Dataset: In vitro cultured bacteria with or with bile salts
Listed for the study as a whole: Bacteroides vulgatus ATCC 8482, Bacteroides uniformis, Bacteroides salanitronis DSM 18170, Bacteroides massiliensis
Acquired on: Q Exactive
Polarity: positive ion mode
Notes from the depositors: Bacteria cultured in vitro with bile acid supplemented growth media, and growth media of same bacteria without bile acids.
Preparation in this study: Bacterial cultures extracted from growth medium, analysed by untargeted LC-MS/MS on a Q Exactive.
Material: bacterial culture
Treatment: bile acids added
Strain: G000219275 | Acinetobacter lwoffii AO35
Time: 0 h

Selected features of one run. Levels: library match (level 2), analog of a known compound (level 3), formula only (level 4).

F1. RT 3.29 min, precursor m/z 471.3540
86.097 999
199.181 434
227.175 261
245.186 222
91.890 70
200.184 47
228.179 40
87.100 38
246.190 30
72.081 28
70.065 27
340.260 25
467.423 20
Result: Composition C24H47N4O5+; not identified further. (p = 1.00).
Peaks: 86.097: C5H12N+; 199.181: C11H23N2O+; 227.175: C12H23N2O2+; 245.186: C12H25N2O3+

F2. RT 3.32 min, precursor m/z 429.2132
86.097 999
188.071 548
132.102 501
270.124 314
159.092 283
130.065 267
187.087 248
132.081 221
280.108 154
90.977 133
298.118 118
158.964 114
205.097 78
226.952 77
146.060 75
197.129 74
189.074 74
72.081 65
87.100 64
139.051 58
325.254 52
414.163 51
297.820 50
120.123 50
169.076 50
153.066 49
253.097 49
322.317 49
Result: Composition C22H29N4O5+; not identified further. (p = 0.96).
Peaks: 72.081: C4H10N+; 86.097: C5H12N+; 130.065: C9H8N+; 132.081: C9H10N+; 132.102: C6H14NO2+; 139.051: C6H7N2O2+; 146.060: C9H8NO+; 153.066: C7H9N2O2+; 159.092: C10H11N2+; 169.076: C11H9N2+; 187.087: C11H11N2O+; 188.071: C11H10NO2+; 197.129: C10H17N2O2+; 205.097: C11H13N2O2+; 253.097: C15H13N2O2+; 270.124: C15H16N3O2+; 280.108: C16H14N3O2+; 298.118: C16H16N3O3+

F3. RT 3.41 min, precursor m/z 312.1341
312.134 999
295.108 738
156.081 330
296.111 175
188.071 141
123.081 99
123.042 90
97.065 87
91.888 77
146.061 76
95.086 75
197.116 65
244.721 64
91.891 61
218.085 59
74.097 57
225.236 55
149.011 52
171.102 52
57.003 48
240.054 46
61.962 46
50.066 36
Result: Ion C17H18N3O3+, likely [M+H]+ of C17H17N3O3; structure open. (p = 0.77).
Peaks: 95.086: C7H11+; 97.065: C6H9O+; 123.042: C5H5N3O+•; 123.081: C8H11O+; 146.061: C9H8NO+; 156.081: C11H10N+; 188.071: C11H10NO2+; 295.108: C17H15N2O3+; 312.134: precursor

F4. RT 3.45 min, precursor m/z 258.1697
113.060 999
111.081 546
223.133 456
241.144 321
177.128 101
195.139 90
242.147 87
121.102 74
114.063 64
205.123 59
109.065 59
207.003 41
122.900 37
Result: Composition C13H24NO4+; not identified further. Class: Lactones. (p = 1.00).
Peaks: 109.065: C7H9O+; 111.081: C7H11O+; 113.060: C6H9O2+; 121.102: C9H13+; 177.128: C12H17O+; 195.139: C12H19O2+; 205.123: C13H17O2+; 223.133: C13H19O3+; 241.144: C13H21O4+

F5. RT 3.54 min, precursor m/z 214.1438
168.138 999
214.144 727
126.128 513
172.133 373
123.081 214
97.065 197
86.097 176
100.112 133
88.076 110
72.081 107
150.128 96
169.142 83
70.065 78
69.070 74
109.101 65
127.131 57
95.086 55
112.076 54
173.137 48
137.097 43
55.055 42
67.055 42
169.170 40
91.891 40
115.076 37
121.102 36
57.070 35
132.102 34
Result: Ion C11H20NO3+, likely [M+H]+ of C11H19NO3; structure open. Class: Carboxylic acids and derivatives. (p = 0.92).
Peaks: 55.055: C4H7+; 67.055: C5H7+; 69.070: C5H9+; 70.065: C4H8N+; 72.081: C4H10N+; 86.097: C5H12N+; 88.076: C4H10NO+; 95.086: C7H11+; 97.065: C6H9O+; 100.112: C6H14N+; 109.101: C8H13+; 112.076: C6H10NO+; 123.081: C8H11O+; 126.128: C8H16N+; 137.097: C9H13O+; 150.128: C10H16N+; 168.138: C10H18NO+; 172.133: C9H18NO2+; 214.144: precursor
Ranked candidates for C11H19NO3 [M+H]+: 13% 2-(hex-2-enoylamino)-3-methylbutanoic acid, CCCC=CC(=O)NC(C(=O)O)C(C)C (in silico); 11% 4-methyl-2-[[(Z)-4-oxopent-2-en-2-yl]amino]pentanoic acid, CC(=O)C=C(C)NC(CC(C)C)C(=O)O; 76% none of these

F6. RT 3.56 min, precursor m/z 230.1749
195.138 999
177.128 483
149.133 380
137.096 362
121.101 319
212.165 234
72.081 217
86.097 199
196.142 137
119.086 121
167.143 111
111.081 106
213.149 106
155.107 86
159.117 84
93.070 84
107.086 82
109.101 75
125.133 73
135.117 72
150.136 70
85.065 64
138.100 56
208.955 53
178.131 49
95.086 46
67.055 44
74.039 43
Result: Composition C12H24NO3+; not identified further. Class: Lactones. (p = 1.00).
Peaks: 67.055: C5H7+; 85.065: C5H9O+; 93.070: C7H9+; 95.086: C7H11+; 107.086: C8H11+; 109.101: C8H13+; 111.081: C7H11O+; 119.086: C9H11+; 121.101: C9H13+; 125.133: C9H17+; 135.117: C10H15+; 137.096: C9H13O+; 149.133: C11H17+; 155.107: C9H15O2+; 159.117: C12H15+; 167.143: C11H19O+; 177.128: C12H17O+; 195.138: C12H19O2+; 212.165: C12H22NO2+; 213.149: C12H21O3+

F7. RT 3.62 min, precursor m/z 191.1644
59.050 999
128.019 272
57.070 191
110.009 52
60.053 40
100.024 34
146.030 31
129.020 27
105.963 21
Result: Ion C10H23O3+, likely [M+H]+ of C10H22O3; structure open. Class: Organooxygen compounds. (p = 0.92).
Peaks: 57.070: C4H9+; 59.050: C3H7O+
Ranked candidates for C10H22O3 [M+H]+: 27% 1-(1-butoxypropan-2-yloxy)propan-2-ol, CCCCOCC(C)OCC(C)O; 5% 2-(2-butoxypropoxy)propan-1-ol, CCCCOC(C)COC(C)CO; 3% 3-(3-butoxypropoxy)propan-1-ol, CCCCOCCCOCCCO (in silico); 3% 1-(2-butoxypropoxy)propan-2-ol, CCCCOC(C)COCC(C)O; 62% none of these

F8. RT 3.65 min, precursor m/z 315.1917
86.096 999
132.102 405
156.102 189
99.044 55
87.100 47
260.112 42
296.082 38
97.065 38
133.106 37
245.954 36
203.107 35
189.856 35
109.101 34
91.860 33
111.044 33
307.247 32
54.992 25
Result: Ion C15H27N2O5+, likely [M+H]+ of C15H26N2O5; structure open. Class: Carboxylic acids and derivatives. (p = 0.95).
Peaks: 86.096: C5H12N+; 99.044: C5H7O2+; 132.102: C6H14NO2+; 156.102: C8H14NO2+

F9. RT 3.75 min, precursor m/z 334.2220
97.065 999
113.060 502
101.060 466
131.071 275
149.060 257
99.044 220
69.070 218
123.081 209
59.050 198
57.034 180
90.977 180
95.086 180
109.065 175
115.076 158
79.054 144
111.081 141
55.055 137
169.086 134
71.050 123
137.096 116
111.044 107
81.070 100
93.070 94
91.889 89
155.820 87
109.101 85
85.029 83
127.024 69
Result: Ion C16H32NO6+, likely [M+NH4]+ of C16H28O6; structure open. (p = 0.91).
Peaks: 55.055: C4H7+; 57.034: C3H5O+; 59.050: C3H7O+; 69.070: C5H9+; 71.050: C4H7O+; 79.054: C6H7+; 81.070: C6H9+; 85.029: C4H5O2+; 93.070: C7H9+; 95.086: C7H11+; 97.065: C6H9O+; 99.044: C5H7O2+; 101.060: C5H9O2+; 109.065: C7H9O+; 109.101: C8H13+; 111.044: C6H7O2+; 111.081: C7H11O+; 113.060: C6H9O2+; 115.076: C6H11O2+; 123.081: C8H11O+; 127.024: C2H7O6+; 131.071: C6H11O3+; 137.096: C9H13O+; 149.060: C9H9O2+; 169.086: C9H13O3+

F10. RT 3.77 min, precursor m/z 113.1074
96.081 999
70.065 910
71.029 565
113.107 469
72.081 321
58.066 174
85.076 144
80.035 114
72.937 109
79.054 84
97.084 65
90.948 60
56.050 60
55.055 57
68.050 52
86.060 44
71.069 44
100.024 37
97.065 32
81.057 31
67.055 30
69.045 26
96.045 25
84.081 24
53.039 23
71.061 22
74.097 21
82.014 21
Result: Composition C6H13N2+; not identified further. (p = 1.00).
Peaks: 55.055: C4H7+; 56.050: C3H6N+; 58.066: C3H8N+; 68.050: C4H6N+; 70.065: C4H8N+; 72.081: C4H10N+; 85.076: C4H9N2+; 96.081: C6H10N+; 113.107: precursor

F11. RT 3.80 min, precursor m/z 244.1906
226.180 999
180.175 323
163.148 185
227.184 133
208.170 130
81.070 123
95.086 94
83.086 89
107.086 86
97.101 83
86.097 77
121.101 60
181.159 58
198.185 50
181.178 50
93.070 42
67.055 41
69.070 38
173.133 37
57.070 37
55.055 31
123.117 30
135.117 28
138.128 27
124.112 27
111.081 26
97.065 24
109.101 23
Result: Ion C13H26NO3+, likely [M+H]+ of C13H25NO3; structure open. Class: Fatty Acyls. (p = 0.97).
Peaks: 67.055: C5H7+; 81.070: C6H9+; 83.086: C6H11+; 86.097: C5H12N+; 93.070: C7H9+; 95.086: C7H11+; 97.101: C7H13+; 107.086: C8H11+; 121.101: C9H13+; 163.148: C12H19+; 180.175: C12H22N+; 181.159: C12H21O+; 198.185: C12H24NO+; 208.170: C13H22NO+; 226.180: C13H24NO2+
Ranked candidates for C13H25NO3 [M+H]+: 21% 13-amino-13-oxotridecanoic acid, NC(=O)CCCCCCCCCCCC(=O)O (in silico); 79% none of these

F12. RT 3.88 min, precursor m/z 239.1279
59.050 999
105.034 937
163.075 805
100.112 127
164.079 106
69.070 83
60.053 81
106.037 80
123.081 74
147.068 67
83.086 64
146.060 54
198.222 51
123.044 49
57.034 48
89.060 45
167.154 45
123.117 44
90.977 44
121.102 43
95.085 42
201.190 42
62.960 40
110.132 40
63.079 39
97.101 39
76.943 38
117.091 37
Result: Ion C13H19O4+, likely [M+H]+ of C13H18O4; structure open. Class: Benzene and substituted derivatives. (p = 0.97).
Peaks: 57.034: C3H5O+; 59.050: C3H7O+; 69.070: C5H9+; 83.086: C6H11+; 89.060: C4H9O2+; 95.085: C7H11+; 105.034: C7H5O+; 121.102: C9H13+; 123.044: C7H7O2+; 123.081: C8H11O+; 123.117: C9H15+; 163.075: C10H11O2+
Ranked candidates for C13H18O4 [M+H]+: 5% 1-(1-hydroxypropan-2-yloxy)propan-2-yl benzoate, CC(CO)OCC(C)OC(=O)c1ccccc1; 4% 3-(3-hydroxypropoxy)propyl benzoate, O=C(OCCCOCCCO)c1ccccc1; 3% 1-(2-hydroxypropoxy)propan-2-yl benzoate, CC(O)COCC(C)OC(=O)c1ccccc1; 88% none of these

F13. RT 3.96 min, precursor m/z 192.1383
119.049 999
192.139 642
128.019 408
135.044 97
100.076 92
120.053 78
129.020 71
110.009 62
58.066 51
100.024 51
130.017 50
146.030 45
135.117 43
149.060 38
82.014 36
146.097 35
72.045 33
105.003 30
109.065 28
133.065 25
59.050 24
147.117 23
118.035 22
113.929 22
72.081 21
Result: Composition C12H18NO+; not identified further. Class: Benzene and substituted derivatives. (p = 1.00).
Peaks: 58.066: C3H8N+; 100.076: C5H10NO+; 119.049: C8H7O+; 135.117: C10H15+; 192.139: precursor

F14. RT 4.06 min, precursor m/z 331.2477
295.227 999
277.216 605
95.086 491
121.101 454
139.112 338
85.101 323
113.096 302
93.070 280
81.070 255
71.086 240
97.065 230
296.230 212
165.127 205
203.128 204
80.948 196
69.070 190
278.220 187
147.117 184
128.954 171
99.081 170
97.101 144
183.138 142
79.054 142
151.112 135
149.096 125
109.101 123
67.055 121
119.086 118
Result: Level 3: related to FA 18:1;O2, with +O (+15.9949 Da). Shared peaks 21, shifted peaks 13. Ion C18H35O5+, neutral C18H34O5. Treat the relationship as a lead only.
Peaks: 67.055: C5H7+; 69.070: C5H9+; 71.086: C5H11+; 79.054: C6H7+; 81.070: C6H9+; 85.101: C6H13+; 93.070: C7H9+; 95.086: C7H11+; 97.065: C6H9O+; 97.101: C7H13+; 99.081: C6H11O+; 109.101: C8H13+; 113.096: C7H13O+; 119.086: C9H11+; 121.101: C9H13+; 139.112: C9H15O+; 147.117: C11H15+; 149.096: C10H13O+; 151.112: C10H15O+; 165.127: C11H17O+; 183.138: C11H19O2+; 203.128: C10H19O4+; 277.216: C18H29O2+; 295.227: C18H31O3+

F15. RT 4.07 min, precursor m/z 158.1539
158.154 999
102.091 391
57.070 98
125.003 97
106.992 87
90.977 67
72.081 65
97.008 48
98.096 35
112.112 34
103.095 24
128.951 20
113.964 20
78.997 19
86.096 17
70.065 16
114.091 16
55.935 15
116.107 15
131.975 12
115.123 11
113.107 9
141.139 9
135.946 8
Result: Composition C9H20NO+; not identified further. (p = 1.00).
Peaks: 57.070: C4H9+; 70.065: C4H8N+; 72.081: C4H10N+; 86.096: C5H12N+; 98.096: C6H12N+; 102.091: C5H12NO+; 112.112: C7H14N+; 114.091: C6H12NO+; 158.154: precursor

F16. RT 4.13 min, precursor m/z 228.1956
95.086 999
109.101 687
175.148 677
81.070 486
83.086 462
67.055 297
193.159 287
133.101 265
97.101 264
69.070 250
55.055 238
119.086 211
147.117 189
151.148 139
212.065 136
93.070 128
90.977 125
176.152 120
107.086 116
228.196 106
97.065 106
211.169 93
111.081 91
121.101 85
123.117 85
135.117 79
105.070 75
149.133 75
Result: Composition C13H26NO2+; not identified further. Class: Fatty Acyls. (p = 1.00).
Peaks: 55.055: C4H7+; 67.055: C5H7+; 69.070: C5H9+; 81.070: C6H9+; 83.086: C6H11+; 93.070: C7H9+; 95.086: C7H11+; 97.065: C6H9O+; 97.101: C7H13+; 105.070: C8H9+; 107.086: C8H11+; 109.101: C8H13+; 111.081: C7H11O+; 119.086: C9H11+; 121.101: C9H13+; 123.117: C9H15+; 133.101: C10H13+; 135.117: C10H15+; 147.117: C11H15+; 149.133: C11H17+; 151.148: C11H19+; 175.148: C13H19+; 193.159: C13H21O+; 211.169: C13H23O2+; 228.196: precursor

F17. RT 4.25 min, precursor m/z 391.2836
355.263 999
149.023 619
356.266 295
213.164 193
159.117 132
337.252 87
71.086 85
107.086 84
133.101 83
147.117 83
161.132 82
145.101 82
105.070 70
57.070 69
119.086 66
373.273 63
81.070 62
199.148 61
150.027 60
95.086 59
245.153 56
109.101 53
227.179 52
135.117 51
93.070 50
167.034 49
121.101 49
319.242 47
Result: Composition C24H39O4+; not identified further. Class: Steroids and steroid derivatives. (p = 1.00).
Peaks: 57.070: C4H9+; 71.086: C5H11+; 81.070: C6H9+; 93.070: C7H9+; 95.086: C7H11+; 105.070: C8H9+; 107.086: C8H11+; 109.101: C8H13+; 119.086: C9H11+; 121.101: C9H13+; 133.101: C10H13+; 135.117: C10H15+; 145.101: C11H13+; 147.117: C11H15+; 149.023: C8H5O3+; 159.117: C12H15+; 161.132: C12H17+; 167.034: C8H7O4+; 199.148: C15H19+; 213.164: C16H21+; 227.179: C17H23+; 245.153: C16H21O2+; 319.242: C24H31+; 337.252: C24H33O+; 355.263: C24H35O2+; 373.273: C24H37O3+

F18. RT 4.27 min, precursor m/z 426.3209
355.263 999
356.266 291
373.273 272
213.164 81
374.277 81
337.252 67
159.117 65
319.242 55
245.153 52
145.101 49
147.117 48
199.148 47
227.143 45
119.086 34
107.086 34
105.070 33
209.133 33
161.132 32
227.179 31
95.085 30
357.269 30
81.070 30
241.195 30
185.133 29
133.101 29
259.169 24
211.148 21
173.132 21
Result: C24H40O5, seen as [M+NH4]+. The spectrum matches cholic acid, CC(CCC(=O)O)C1CCC2C3C(O)CC4CC(O)CCC4(C)C3CC(O)C12C (MSI level 2). Compound class: Lipids and lipid-like molecules > Steroids and steroid derivatives.
Peaks: 81.070: C6H9+; 95.085: C7H11+; 105.070: C8H9+; 107.086: C8H11+; 119.086: C9H11+; 133.101: C10H13+; 145.101: C11H13+; 147.117: C11H15+; 159.117: C12H15+; 161.132: C12H17+; 173.132: C13H17+; 185.133: C14H17+; 199.148: C15H19+; 209.133: C16H17+; 213.164: C16H21+; 227.143: C16H19O+; 227.179: C17H23+; 337.252: C24H33O+; 355.263: C24H35O2+; 373.273: C24H37O3+

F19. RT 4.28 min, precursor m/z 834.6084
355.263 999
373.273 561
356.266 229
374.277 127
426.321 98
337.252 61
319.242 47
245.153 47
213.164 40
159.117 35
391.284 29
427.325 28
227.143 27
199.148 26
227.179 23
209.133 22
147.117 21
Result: Composition C48H84NO10+; not identified further. (p = 0.95).
Peaks: 213.164: C16H21+; 245.153: C16H21O2+; 319.242: C24H31+; 337.252: C24H33O+; 355.263: C24H35O2+; 373.273: C24H37O3+; 426.321: C24H44NO5+

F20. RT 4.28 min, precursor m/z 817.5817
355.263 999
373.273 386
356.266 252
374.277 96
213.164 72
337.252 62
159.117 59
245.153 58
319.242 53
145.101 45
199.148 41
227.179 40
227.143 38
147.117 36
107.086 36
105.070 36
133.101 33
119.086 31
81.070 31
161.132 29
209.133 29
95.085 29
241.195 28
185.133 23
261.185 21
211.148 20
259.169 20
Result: Composition C48H81O10+; not identified further. Class: Steroids and steroid derivatives. (p = 1.00).
Peaks: 145.101: C11H13+; 159.117: C12H15+; 199.148: C15H19+; 213.164: C16H21+; 227.179: C17H23+; 245.153: C16H21O2+; 319.242: C24H31+; 337.252: C24H33O+; 355.263: C24H35O2+; 373.273: C24H37O3+
Ranked candidates for C24H40O5 [2M+H]+: 30% cholic acid, CC(CCC(=O)O)C1CCC2C3C(O)CC4CC(O)CCC4(C)C3CC(O)C12C; 70% none of these

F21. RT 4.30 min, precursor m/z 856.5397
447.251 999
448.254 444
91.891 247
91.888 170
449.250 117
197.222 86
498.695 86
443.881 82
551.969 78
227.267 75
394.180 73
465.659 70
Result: No annotation.

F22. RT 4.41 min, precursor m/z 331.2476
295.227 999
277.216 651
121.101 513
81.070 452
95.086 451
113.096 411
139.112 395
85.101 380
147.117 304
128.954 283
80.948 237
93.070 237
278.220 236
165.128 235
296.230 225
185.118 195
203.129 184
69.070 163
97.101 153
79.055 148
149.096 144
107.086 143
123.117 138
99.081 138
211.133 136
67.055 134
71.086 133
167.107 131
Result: Ion C18H35O5+, likely [M+H]+ of C18H34O5; structure open. (p = 0.96).
Peaks: 67.055: C5H7+; 69.070: C5H9+; 71.086: C5H11+; 79.055: C6H7+; 81.070: C6H9+; 85.101: C6H13+; 93.070: C7H9+; 95.086: C7H11+; 97.101: C7H13+; 99.081: C6H11O+; 107.086: C8H11+; 113.096: C7H13O+; 121.101: C9H13+; 123.117: C9H15+; 139.112: C9H15O+; 147.117: C11H15+; 149.096: C10H13O+; 165.128: C11H17O+; 167.107: C10H15O2+; 185.118: C10H17O3+; 203.129: C10H19O4+; 277.216: C18H29O2+; 295.227: C18H31O3+
